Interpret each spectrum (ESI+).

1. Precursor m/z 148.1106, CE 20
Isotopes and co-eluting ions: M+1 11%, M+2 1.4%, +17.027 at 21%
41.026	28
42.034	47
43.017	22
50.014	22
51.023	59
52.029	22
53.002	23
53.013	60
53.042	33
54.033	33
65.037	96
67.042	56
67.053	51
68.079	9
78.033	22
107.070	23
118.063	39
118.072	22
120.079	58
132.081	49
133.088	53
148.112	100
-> The ion is C10H14N+. (p = 0.94). Retention time: 5.6 min.
Candidates for C10H13N [M+H]+, with the chance of each: Actinidine, Cc1cncc2c1CCC2C (0.15); N-methyl-1,2,3,4-tetrahydroquinoline, CN1CCCc2ccccc21 (0.15); 4-methyl-5,6,7,8-tetrahydroquinoline, Cc1ccnc2c1CCCC2 (0.04); not listed (0.66)
Peak assignments: 148.112 C10H14N+ precursor; 132.081 C9H10N+ (loss of CH4); 120.079 C8H10N+ (loss of C2H4); 78.033 C5H4N+ (loss of C5H10); 65.037 C5H5+ (loss of C5H9N); 54.033 C3H4N+ (loss of C7H10); 51.023 C4H3+ (loss of C6H11N); 50.014 C4H2+•; 42.034 C2H4N+

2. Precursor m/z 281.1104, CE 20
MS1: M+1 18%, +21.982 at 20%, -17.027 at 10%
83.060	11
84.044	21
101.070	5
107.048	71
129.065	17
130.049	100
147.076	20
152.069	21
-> Ion C13H17N2O5+, likely [M+H]+ of C13H16N2O5; structure open. (p = 0.98). Retention time: 5.6 min.
Candidates for C13H16N2O5 [M+H]+, with the chance of each: NC(=O)CCC(NC(=O)Cc1ccc(O)cc1)C(=O)O (in silico) (0.21); 3-hydroxyphenylacetoylglutamine, NC(=O)CCC(NC(=O)Cc1cccc(O)c1)C(=O)O (0.08); not listed (0.71)
Peak assignments: 152.069 C8H10NO2+; 147.076 C5H11N2O3+; 130.049 C5H8NO3+; 129.065 C5H9N2O2+; 107.048 C7H7O+; 101.070 C4H9N2O+; 84.044 C4H6NO+; 83.060 C4H7N2+

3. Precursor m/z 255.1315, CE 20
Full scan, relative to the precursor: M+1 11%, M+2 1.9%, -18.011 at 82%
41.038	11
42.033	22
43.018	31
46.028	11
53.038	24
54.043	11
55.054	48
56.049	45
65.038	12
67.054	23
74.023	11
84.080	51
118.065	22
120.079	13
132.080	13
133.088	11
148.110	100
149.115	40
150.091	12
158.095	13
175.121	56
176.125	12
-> The ion is C12H19N2O4+. This ion alone may not settle the call. (p = 0.96). Retention time: 5.6 min.
Peak assignments: 175.121 C11H15N2+ (loss of CH4O4); 158.095 C11H12N+ (loss of CH7NO4); 148.110 C10H14N+; 133.088 C9H11N+•; 132.080 C9H10N+; 120.079 C8H10N+; 118.065 C8H8N+; 84.080 C5H10N+; 74.023 C2H4NO2+; 67.054 C5H7+; 65.038 C5H5+; 56.049 C3H6N+; 55.054 C4H7+; 53.038 C4H5+; 46.028 CH4NO+; 43.018 C2H3O+; 42.033 C2H4N+; 41.038 C3H5+

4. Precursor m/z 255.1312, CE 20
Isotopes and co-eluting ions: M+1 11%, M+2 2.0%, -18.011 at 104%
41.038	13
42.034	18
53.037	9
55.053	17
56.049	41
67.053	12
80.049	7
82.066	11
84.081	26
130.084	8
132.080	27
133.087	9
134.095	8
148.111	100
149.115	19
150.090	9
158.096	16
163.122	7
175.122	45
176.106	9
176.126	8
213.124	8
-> The ion is C12H19N2O4+. This ion alone may not settle the call. (p = 0.91). Retention time: 5.6 min.
Peak assignments: 176.106 C11H14NO+ (loss of CH5NO3); 175.122 C11H15N2+ (loss of CH4O4); 163.122 C10H15N2+ (loss of C2H4O4); 150.090 C9H12NO+; 148.111 C10H14N+; 134.095 C9H12N+; 132.080 C9H10N+; 84.081 C5H10N+; 80.049 C5H6N+; 67.053 C5H7+; 56.049 C3H6N+; 55.053 C4H7+; 42.034 C2H4N+; 41.038 C3H5+

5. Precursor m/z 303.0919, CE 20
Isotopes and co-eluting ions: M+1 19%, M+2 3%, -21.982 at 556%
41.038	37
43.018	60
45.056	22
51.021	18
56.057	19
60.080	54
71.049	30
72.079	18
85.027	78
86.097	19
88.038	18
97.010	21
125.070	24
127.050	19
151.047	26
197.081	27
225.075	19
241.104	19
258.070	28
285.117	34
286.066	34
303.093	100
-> Ion C13H16N2NaO5+, likely [M+Na]+ of C13H16N2O5; structure open. Likely class: Carboxylic acids and derivatives. This ion alone may not settle the call. (p = 0.92). Retention time: 5.6 min.
Peak assignments: 303.093 C13H16N2NaO5+ precursor; 286.066 C13H13NNaO5+ (loss of NH3); 225.075 C12H12NNaO2+•; 151.047 C5H8N2NaO2+; 125.070 C6H9N2O+; 88.038 C3H6NO2+; 85.027 C4H5O2+; 71.049 C4H7O+; 60.080 C3H10N+; 43.018 C2H3O+; 41.038 C3H5+

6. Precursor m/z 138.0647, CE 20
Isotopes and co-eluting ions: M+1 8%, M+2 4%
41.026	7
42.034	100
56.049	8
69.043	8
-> Ion C6H8N3O+, likely [M+H]+ of C6H7N3O; structure open. (p = 0.93). Retention time: 5.6 min.
Peak assignments: 56.049 C3H6N+ (loss of C3H2N2O); 42.034 C2H4N+ (loss of C4H4N2O)

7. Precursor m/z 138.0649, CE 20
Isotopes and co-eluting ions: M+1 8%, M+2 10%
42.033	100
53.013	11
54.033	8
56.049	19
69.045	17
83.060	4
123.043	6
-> The ion is C6H8N3O+. (p = 1.00). Retention time: 5.6 min.
Peak assignments: 83.060 C4H7N2+ (loss of C2HNO); 69.045 C3H5N2+ (loss of C3H3NO); 56.049 C3H6N+ (loss of C3H2N2O); 54.033 C3H4N+ (loss of C3H4N2O); 53.013 C2HN2+ (loss of C4H7NO); 42.033 C2H4N+ (loss of C4H4N2O)

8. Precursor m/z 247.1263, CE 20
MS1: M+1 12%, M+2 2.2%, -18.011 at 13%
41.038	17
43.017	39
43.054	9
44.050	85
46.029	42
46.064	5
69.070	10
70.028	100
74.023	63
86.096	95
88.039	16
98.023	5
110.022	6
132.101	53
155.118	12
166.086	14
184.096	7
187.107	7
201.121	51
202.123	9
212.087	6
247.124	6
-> The ion is C10H19N2O5+. (p = 1.00). Retention time: 5.6 min.
Peak assignments: 201.121 C9H17N2O3+ (loss of CH2O2); 187.107 C8H15N2O3+ (loss of C2H4O2); 184.096 C9H14NO3+ (loss of CH5NO2); 166.086 C9H12NO2+ (loss of CH7NO3); 155.118 C8H15N2O+ (loss of C2H4O4); 132.101 C6H14NO2+; 110.022 C5H4NO2+; 98.023 C4H4NO2+; 88.039 C3H6NO2+; 86.096 C5H12N+; 74.023 C2H4NO2+; 70.028 C3H4NO+; 69.070 C5H9+; 46.029 CH4NO+; 44.050 C2H6N+; 43.054 C3H7+; 43.017 C2H3O+; 41.038 C3H5+

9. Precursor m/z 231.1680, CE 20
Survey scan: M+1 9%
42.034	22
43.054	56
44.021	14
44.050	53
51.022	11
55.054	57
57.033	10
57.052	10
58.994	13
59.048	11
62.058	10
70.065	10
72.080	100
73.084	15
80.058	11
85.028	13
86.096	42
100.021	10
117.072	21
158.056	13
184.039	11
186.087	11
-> The ion is C11H23N2O3+. Likely class: Carboxylic acids and derivatives. (p = 0.96). Retention time: 5.6 min.
Candidates for C11H22N2O3 [M+H]+, with the chance of each: Valylleucine, CC(C)CC(NC(=O)C(N)C(C)C)C(=O)O (0.15); not listed (0.85)
Peak assignments: 86.096 C5H12N+; 85.028 C4H5O2+; 72.080 C4H10N+; 70.065 C4H8N+; 59.048 C3H7O+; 57.033 C3H5O+; 55.054 C4H7+; 51.022 C4H3+; 44.050 C2H6N+; 43.054 C3H7+; 42.034 C2H4N+

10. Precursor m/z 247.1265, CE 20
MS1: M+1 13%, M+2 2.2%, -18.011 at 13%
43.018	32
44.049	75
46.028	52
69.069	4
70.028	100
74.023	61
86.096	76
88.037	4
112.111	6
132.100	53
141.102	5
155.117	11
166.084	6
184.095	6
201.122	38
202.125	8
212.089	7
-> The ion is C10H19N2O5+. (p = 1.00). Retention time: 5.6 min.
Peak assignments: 201.122 C9H17N2O3+ (loss of CH2O2); 184.095 C9H14NO3+ (loss of CH5NO2); 166.084 C9H12NO2+ (loss of CH7NO3); 155.117 C8H15N2O+ (loss of C2H4O4); 132.100 C6H14NO2+; 112.111 C7H14N+; 86.096 C5H12N+; 74.023 C2H4NO2+; 70.028 C3H4NO+; 69.069 C5H9+; 46.028 CH4NO+; 44.049 C2H6N+; 43.018 C2H3O+

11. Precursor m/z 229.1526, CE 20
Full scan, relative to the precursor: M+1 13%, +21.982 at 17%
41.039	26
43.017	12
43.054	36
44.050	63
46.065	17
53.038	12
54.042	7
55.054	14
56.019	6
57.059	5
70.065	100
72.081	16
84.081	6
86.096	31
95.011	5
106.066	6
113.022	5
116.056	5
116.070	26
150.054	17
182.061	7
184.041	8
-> Ion C11H21N2O3+, likely [M+H]+ of C11H20N2O3; structure open. (p = 0.94). Retention time: 5.6 min.
Candidates for C11H20N2O3 [M+H]+, with the chance of each: Leucylproline, CC(C)CC(N)C(=O)N1CCCC1C(=O)O (0.20); not listed (0.80)
Peak assignments: 116.070 C5H10NO2+; 113.022 C5H5O3+; 86.096 C5H12N+; 72.081 C4H10N+; 70.065 C4H8N+; 55.054 C4H7+; 53.038 C4H5+; 46.065 C2H8N+; 44.050 C2H6N+; 43.054 C3H7+; 43.017 C2H3O+; 41.039 C3H5+

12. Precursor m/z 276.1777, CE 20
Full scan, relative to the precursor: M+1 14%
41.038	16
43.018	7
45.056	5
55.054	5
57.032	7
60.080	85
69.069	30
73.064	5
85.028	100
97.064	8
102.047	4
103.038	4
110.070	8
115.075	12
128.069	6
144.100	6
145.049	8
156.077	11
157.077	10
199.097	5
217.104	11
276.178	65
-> Lipid: CAR 6:0;O (C13H25NO5, [M+H]+). Retention time: 5.6 min.
Peak assignments: 276.178 C13H26NO5+ precursor; 145.049 C6H9O4+; 144.100 C7H14NO2+; 128.069 C6H10NO2+; 115.075 C6H11O2+; 103.038 C4H7O3+; 97.064 C6H9O+; 85.028 C4H5O2+; 73.064 C4H9O+; 69.069 C5H9+; 60.080 C3H10N+; 57.032 C3H5O+; 55.054 C4H7+; 43.018 C2H3O+; 41.038 C3H5+

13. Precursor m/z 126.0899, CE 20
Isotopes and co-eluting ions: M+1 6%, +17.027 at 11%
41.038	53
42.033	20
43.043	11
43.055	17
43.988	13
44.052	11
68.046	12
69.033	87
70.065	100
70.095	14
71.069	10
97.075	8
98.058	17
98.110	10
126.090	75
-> The ion is C7H12NO+. May be an in-source fragment. (p = 0.97). Retention time: 5.6 min.
Peak assignments: 126.090 C7H12NO+ precursor; 98.058 C5H8NO+ (loss of C2H4); 70.065 C4H8N+ (loss of C3H4O); 69.033 C4H5O+ (loss of C3H7N); 43.055 C3H7+ (loss of C4H5NO); 42.033 C2H4N+ (loss of C5H8O); 41.038 C3H5+ (loss of C4H7NO)

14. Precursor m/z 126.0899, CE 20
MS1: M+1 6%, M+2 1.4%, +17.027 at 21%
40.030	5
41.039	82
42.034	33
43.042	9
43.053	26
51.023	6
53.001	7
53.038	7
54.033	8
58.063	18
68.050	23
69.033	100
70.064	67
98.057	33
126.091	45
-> The ion is C7H12NO+. May be an in-source fragment. (p = 0.97). Retention time: 5.6 min.
Peak assignments: 126.091 C7H12NO+ precursor; 70.064 C4H8N+ (loss of C3H4O); 69.033 C4H5O+ (loss of C3H7N); 68.050 C4H6N+ (loss of C3H6O); 54.033 C3H4N+ (loss of C4H8O); 53.038 C4H5+ (loss of C3H7NO); 53.001 C3HO+ (loss of C4H11N); 51.023 C4H3+ (loss of C3H9NO); 43.053 C3H7+ (loss of C4H5NO); 42.034 C2H4N+ (loss of C5H8O); 41.039 C3H5+ (loss of C4H7NO)

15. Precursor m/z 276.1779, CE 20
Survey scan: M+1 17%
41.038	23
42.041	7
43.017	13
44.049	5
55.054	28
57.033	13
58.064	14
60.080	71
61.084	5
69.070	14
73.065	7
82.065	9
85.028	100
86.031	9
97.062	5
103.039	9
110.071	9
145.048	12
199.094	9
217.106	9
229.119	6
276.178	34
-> [M+H]+ of CAR 6:0;O, C13H25NO5 (rule-based lipid annotation). Retention time: 5.7 min.
Peak assignments: 276.178 C13H26NO5+ precursor; 217.106 C10H17O5+ (loss of C3H9N); 199.094 C10H15O4+ (loss of C3H11NO); 145.048 C6H9O4+; 85.028 C4H5O2+; 82.065 C5H8N+; 73.065 C4H9O+; 69.070 C5H9+; 60.080 C3H10N+; 58.064 C3H8N+; 57.033 C3H5O+; 55.054 C4H7+; 44.049 C2H6N+; 43.017 C2H3O+; 41.038 C3H5+

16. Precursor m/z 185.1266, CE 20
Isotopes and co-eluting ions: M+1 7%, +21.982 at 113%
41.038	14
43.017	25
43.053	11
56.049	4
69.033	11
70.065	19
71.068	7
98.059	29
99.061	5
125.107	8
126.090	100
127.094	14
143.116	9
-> The ion is C9H17N2O2+. (p = 0.99). Retention time: 5.7 min.
Peak assignments: 143.116 C7H15N2O+ (loss of C2H2O); 126.090 C7H12NO+ (loss of C2H5NO); 125.107 C7H13N2+ (loss of C2H4O2); 98.059 C5H8NO+ (loss of C4H9NO); 70.065 C4H8N+; 69.033 C4H5O+; 56.049 C3H6N+; 43.053 C3H7+; 43.017 C2H3O+; 41.038 C3H5+

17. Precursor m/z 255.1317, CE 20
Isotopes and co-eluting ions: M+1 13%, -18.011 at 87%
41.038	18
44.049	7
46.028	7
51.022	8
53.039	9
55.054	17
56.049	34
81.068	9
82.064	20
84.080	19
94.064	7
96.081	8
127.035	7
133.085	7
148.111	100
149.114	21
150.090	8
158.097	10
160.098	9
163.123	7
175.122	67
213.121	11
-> The ion is C12H19N2O4+. This ion alone may not settle the call. (p = 0.97). Retention time: 5.7 min.
Peak assignments: 213.121 C10H17N2O3+ (loss of C2H2O); 175.122 C11H15N2+ (loss of CH4O4); 163.123 C10H15N2+ (loss of C2H4O4); 150.090 C9H12NO+; 148.111 C10H14N+; 133.085 C6H13O3+; 96.081 C6H10N+; 94.064 C6H8N+; 84.080 C5H10N+; 82.064 C5H8N+; 56.049 C3H6N+; 55.054 C4H7+; 53.039 C4H5+; 51.022 C4H3+; 46.028 CH4NO+; 44.049 C2H6N+; 41.038 C3H5+

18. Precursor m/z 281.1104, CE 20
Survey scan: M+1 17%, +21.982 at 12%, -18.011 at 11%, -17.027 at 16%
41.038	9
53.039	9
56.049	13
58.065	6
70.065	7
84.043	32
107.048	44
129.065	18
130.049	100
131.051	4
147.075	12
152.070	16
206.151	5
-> Ion C13H17N2O5+, likely [M+H]+ of C13H16N2O5; structure open. (p = 0.95). Retention time: 5.7 min.
Candidates for C13H16N2O5 [M+H]+, with the chance of each: NC(=O)CCC(NC(=O)Cc1ccc(O)cc1)C(=O)O (in silico) (0.21); 3-hydroxyphenylacetoylglutamine, NC(=O)CCC(NC(=O)Cc1cccc(O)c1)C(=O)O (0.08); not listed (0.71)
Peak assignments: 152.070 C8H10NO2+; 147.075 C5H11N2O3+; 130.049 C5H8NO3+; 129.065 C5H9N2O2+; 107.048 C7H7O+; 84.043 C4H6NO+; 70.065 C4H8N+; 58.065 C3H8N+; 56.049 C3H6N+; 53.039 C4H5+; 41.038 C3H5+

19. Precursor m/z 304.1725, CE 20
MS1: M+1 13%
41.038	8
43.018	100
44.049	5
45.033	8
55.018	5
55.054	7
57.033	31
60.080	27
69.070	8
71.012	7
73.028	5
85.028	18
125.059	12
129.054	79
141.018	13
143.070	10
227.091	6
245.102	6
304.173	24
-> The ion is C14H26NO6+. (p = 0.99). Retention time: 5.7 min.
Peak assignments: 304.173 C14H26NO6+ precursor; 143.070 C7H11O3+; 141.018 C6H5O4+; 129.054 C6H9O3+; 125.059 C7H9O2+; 85.028 C4H5O2+; 73.028 C3H5O2+; 71.012 C3H3O2+; 69.070 C5H9+; 60.080 C3H10N+; 57.033 C3H5O+; 55.054 C4H7+; 55.018 C3H3O+; 45.033 C2H5O+; 44.049 C2H6N+; 43.018 C2H3O+; 41.038 C3H5+

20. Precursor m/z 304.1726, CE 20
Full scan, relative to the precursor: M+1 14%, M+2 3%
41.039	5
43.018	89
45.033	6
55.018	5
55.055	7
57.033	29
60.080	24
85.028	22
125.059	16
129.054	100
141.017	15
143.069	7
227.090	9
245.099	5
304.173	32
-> The ion is C14H26NO6+. Likely class: Fatty Acyls. (p = 0.99). Retention time: 5.7 min.
Peak assignments: 304.173 C14H26NO6+ precursor; 227.090 C11H15O5+ (loss of C3H11NO); 143.069 C7H11O3+; 141.017 C6H5O4+; 129.054 C6H9O3+; 125.059 C7H9O2+; 85.028 C4H5O2+; 60.080 C3H10N+; 57.033 C3H5O+; 55.055 C4H7+; 55.018 C3H3O+; 45.033 C2H5O+; 43.018 C2H3O+; 41.039 C3H5+

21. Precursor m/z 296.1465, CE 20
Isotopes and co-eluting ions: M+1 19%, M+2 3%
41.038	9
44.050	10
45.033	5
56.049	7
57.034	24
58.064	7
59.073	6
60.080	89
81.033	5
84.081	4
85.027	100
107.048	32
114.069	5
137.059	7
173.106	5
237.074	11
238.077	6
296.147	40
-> The ion is C15H22NO5+. (p = 1.00). Retention time: 5.7 min.
Candidates for C15H21NO5 [M+H]+, with the chance of each: 4-hydroxyphenylacetoylcarnitine, C[N+](C)(C)CC(CC(=O)[O-])OC(=O)Cc1ccc(O)cc1 (0.27); C[N+](C)(C)CC(CC(=O)[O-])OC(=O)Cc1cccc(O)c1 (in silico) (0.03); not listed (0.70)
Peak assignments: 296.147 C15H22NO5+ precursor; 237.074 C12H13O5+ (loss of C3H9N); 137.059 C8H9O2+; 107.048 C7H7O+; 85.027 C4H5O2+; 84.081 C5H10N+; 81.033 C5H5O+; 60.080 C3H10N+; 58.064 C3H8N+; 57.034 C3H5O+; 56.049 C3H6N+; 45.033 C2H5O+; 44.050 C2H6N+; 41.038 C3H5+

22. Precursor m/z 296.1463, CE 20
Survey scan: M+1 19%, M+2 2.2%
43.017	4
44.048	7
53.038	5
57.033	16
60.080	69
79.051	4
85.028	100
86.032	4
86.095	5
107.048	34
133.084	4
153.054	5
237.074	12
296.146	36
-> The ion is C15H22NO5+. Likely class: Fatty Acyls. (p = 1.00). Retention time: 5.7 min.
Candidates for C15H21NO5 [M+H]+, with the chance of each: 4-hydroxyphenylacetoylcarnitine, C[N+](C)(C)CC(CC(=O)[O-])OC(=O)Cc1ccc(O)cc1 (0.28); C[N+](C)(C)CC(CC(=O)[O-])OC(=O)Cc1cccc(O)c1 (in silico) (0.03); not listed (0.69)
Peak assignments: 296.146 C15H22NO5+ precursor; 237.074 C12H13O5+ (loss of C3H9N); 153.054 C8H9O3+; 133.084 C6H13O3+; 107.048 C7H7O+; 86.095 C5H12N+; 85.028 C4H5O2+; 60.080 C3H10N+; 57.033 C3H5O+; 53.038 C4H5+; 44.048 C2H6N+; 43.017 C2H3O+

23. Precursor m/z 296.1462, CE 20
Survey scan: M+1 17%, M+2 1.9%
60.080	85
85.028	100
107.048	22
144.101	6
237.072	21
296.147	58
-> The ion is C15H22NO5+. (p = 1.00). Retention time: 5.7 min.
Candidates for C15H21NO5 [M+H]+, with the chance of each: 4-hydroxyphenylacetoylcarnitine, C[N+](C)(C)CC(CC(=O)[O-])OC(=O)Cc1ccc(O)cc1 (0.28); C[N+](C)(C)CC(CC(=O)[O-])OC(=O)Cc1cccc(O)c1 (in silico) (0.03); not listed (0.69)
Peak assignments: 296.147 C15H22NO5+ precursor; 144.101 C7H14NO2+; 107.048 C7H7O+; 85.028 C4H5O2+; 60.080 C3H10N+

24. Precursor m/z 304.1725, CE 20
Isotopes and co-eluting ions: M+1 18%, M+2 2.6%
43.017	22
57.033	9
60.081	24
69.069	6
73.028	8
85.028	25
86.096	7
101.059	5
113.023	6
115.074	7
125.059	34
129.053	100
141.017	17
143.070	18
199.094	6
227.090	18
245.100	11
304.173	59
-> The ion is C14H26NO6+. (p = 0.99). Retention time: 5.7 min.
Peak assignments: 304.173 C14H26NO6+ precursor; 245.100 C11H17O6+ (loss of C3H9N); 227.090 C11H15O5+ (loss of C3H11NO); 199.094 C10H15O4+; 143.070 C7H11O3+; 141.017 C6H5O4+; 129.053 C6H9O3+; 125.059 C7H9O2+; 115.074 C6H11O2+; 113.023 C5H5O3+; 101.059 C5H9O2+; 86.096 C5H12N+; 85.028 C4H5O2+; 73.028 C3H5O2+; 69.069 C5H9+; 60.081 C3H10N+; 57.033 C3H5O+; 43.017 C2H3O+

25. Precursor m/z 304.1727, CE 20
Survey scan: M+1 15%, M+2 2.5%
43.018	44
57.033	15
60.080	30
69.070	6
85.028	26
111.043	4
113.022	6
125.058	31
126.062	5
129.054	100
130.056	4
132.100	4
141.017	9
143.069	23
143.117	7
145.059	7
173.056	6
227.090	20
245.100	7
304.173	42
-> The ion is C14H26NO6+. (p = 0.99). Retention time: 5.7 min.
Peak assignments: 304.173 C14H26NO6+ precursor; 245.100 C11H17O6+ (loss of C3H9N); 227.090 C11H15O5+ (loss of C3H11NO); 143.069 C7H11O3+; 141.017 C6H5O4+; 132.100 C6H14NO2+; 129.054 C6H9O3+; 125.058 C7H9O2+; 113.022 C5H5O3+; 111.043 C6H7O2+; 85.028 C4H5O2+; 69.070 C5H9+; 60.080 C3H10N+; 57.033 C3H5O+; 43.018 C2H3O+

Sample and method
Source: Homo sapiens
Instrument: Bruker TIMS tof MS
Preparation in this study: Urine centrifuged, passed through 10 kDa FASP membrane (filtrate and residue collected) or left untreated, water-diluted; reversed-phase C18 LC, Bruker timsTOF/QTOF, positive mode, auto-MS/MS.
Material: urine
Extract: FASP residue (concentrate)
Sample metadata: chromatography: Reversed phase; Bruker Intensity Solo 1.8 C18-2 (2.1 × 100 mm 1.8 μm 90 Å)
Study: Evaluation of FASP protocol for a mass spectrometry based multiomics analysis of urine sample
